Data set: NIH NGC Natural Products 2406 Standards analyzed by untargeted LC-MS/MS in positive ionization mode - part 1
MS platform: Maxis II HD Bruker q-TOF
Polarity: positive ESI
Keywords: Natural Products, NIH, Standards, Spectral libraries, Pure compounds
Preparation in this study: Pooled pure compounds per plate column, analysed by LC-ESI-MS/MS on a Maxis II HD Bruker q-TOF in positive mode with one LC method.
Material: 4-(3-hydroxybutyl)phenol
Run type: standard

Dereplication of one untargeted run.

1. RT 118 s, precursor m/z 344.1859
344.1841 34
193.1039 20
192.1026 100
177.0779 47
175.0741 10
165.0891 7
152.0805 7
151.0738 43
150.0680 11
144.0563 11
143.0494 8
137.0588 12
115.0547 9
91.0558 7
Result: Ion formula C20H26NO4+; adduct and structure open. Class: Isoquinolines and derivatives.
Peak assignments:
- 344.1841 = C20H26NO4+ precursor
- 192.1026 = C11H14NO2+
- 175.0741 = C11H11O2+
- 151.0738 = C9H11O2+
- 143.0494 = C10H7O+
- 137.0588 = C8H9O2+
- 115.0547 = C9H7+
- 91.0558 = C7H7+

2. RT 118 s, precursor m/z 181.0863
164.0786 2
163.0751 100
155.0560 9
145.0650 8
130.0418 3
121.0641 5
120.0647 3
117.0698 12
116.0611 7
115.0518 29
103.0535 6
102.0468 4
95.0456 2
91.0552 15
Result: Likely formula C10H12O3 ([M+H]+, ion C10H13O3+).
Peak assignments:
- 163.0751 = C10H11O2+ loss of H2O
- 145.0650 = C10H9O+ loss of 2 H2O
- 121.0641 = C8H9O+ loss of C2H4O2
- 117.0698 = C9H9+ loss of CH2O2 + H2O
- 103.0535 = C8H7+ loss of C2H6O3
- 91.0552 = C7H7+ loss of C3H6O3
Ranked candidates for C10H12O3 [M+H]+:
- 1-[4-hydroxy-3-(2-hydroxyethyl)phenyl]ethanone, CC(=O)c1ccc(O)c(CCO)c1 0.26
- not listed 0.74

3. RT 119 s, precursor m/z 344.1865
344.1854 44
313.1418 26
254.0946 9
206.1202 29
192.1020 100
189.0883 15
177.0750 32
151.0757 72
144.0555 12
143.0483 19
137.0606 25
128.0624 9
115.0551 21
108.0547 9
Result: Ion formula C20H26NO4+; adduct and structure open. Class: Isoquinolines and derivatives.
Peak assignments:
- 344.1854 = C20H26NO4+ precursor
- 313.1418 = C19H21O4+ loss of CH5N
- 192.1020 = C11H14NO2+
- 151.0757 = C9H11O2+
- 143.0483 = C10H7O+
- 137.0606 = C8H9O2+
- 115.0551 = C9H7+
